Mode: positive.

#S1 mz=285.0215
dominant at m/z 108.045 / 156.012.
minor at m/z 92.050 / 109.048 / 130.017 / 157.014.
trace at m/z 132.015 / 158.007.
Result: Level 2: Sulfachloropyridazine | C10H9ClN4O2S | [M+H]+ | c1cc(Cl)nnc1NS(=O)(=O)c1ccc(N)cc1 Alternative with the same formula: Sulfaclozine (Nc1ccc(S(=O)(=O)Nc2cncc(Cl)n2)cc1). Observed at 3.6 min.
Assigned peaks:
  156.012 = C6H6NO2S+
  130.017 = C4H5ClN3+
  108.045 = C6H6NO+
  92.050 = C6H6N+

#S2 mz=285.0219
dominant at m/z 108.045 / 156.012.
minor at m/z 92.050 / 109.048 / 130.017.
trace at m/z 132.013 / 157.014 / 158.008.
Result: Sulfachloropyridazine, Nc1ccc(S(=O)(=O)Nc2ccc(Cl)nn2)cc1; C10H9ClN4O2S, [M+H]+. No standard was run. (p = 0.90). Observed at 3.6 min.
Possible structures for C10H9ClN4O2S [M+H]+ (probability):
  Sulfachloropyridazine, Nc1ccc(S(=O)(=O)Nc2ccc(Cl)nn2)cc1: 90%
  Sulfaclozine, Nc1ccc(S(=O)(=O)Nc2cncc(Cl)n2)cc1: 4%
  none of these: 6%
Assigned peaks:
  156.012 = C6H6NO2S+
  130.017 = C4H5ClN3+
  108.045 = C6H6NO+
  92.050 = C6H6N+

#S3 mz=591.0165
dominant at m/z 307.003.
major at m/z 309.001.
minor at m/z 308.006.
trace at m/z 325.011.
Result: Composition C20H18Cl2N8NaO4S2+; not identified further. Likely class: Benzene and substituted derivatives. (p = 0.97). Observed at 3.6 min.

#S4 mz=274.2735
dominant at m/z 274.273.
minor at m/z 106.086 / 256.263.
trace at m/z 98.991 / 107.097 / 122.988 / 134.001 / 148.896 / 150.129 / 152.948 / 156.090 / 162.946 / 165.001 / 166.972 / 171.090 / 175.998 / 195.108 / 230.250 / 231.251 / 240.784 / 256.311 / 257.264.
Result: Composition C16H36NO2+; not identified further. (p = 0.97). Observed at 7.1 min.
Possible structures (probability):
  Palmitic acid, CCCCCCCCCCCCCCCC(=O)O as [M+NH4]+: 19%
  Lauryldiethanolamine, CCCCCCCCCCCCN(CCO)CCO as [M+H]+: 5%
  none of these: 76%
Assigned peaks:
  274.273 = C16H36NO2+ precursor
  256.263 = C16H34NO+ (loss of H2O)
  106.086 = C4H12NO2+

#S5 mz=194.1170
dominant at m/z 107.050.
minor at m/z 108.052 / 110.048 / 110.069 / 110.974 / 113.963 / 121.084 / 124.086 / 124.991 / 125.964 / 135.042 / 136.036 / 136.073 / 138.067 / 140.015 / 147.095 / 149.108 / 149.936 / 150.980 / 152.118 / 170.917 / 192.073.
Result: Composition C11H16NO2+; not identified further. (p = 0.98). Observed at 8.9 min.
Assigned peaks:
  135.042 = C8H7O2+ (loss of C3H9N)
  107.050 = C7H7O+ (loss of C4H9NO)

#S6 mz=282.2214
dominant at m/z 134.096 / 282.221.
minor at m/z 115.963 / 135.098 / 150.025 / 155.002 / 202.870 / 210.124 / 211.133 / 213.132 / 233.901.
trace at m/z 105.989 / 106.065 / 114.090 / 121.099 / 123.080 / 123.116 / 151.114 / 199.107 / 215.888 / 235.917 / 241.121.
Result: Likely formula C20H27N ([M+H]+, ion C20H28N+). (p = 0.96). Observed at 12.2 min.
Possible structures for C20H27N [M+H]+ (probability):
  DBDPA, CC(C)(C)c1ccc(Nc2ccc(C(C)(C)C)cc2)cc1: 30%
  none of these: 70%
Assigned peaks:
  282.221 = C20H28N+ precursor
  134.096 = C9H12N+
  123.116 = C9H15+
  106.065 = C7H8N+

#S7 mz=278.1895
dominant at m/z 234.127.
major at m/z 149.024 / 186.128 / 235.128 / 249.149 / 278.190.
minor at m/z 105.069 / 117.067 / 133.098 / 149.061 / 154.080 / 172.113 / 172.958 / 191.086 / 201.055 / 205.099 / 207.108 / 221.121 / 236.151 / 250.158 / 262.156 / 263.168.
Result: Composition C20H24N+; not identified further. (p = 0.99). Observed at 14.0 min.
Assigned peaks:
  278.190 = C20H24N+ precursor
  250.158 = C18H20N+ (loss of C2H4)
  234.127 = C17H16N+ (loss of C3H8)
  205.099 = C16H13+ (loss of C4H11N)
  191.086 = C15H11+ (loss of C5H13N)
  186.128 = C13H16N+ (loss of C7H8)
  172.113 = C12H14N+
  105.069 = C8H9+

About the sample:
Acquired on: maXis
Sample metadata: blank injection
Material: stool
Method: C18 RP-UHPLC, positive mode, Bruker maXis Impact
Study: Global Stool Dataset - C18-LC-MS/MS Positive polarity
Keywords: Stool
Accession: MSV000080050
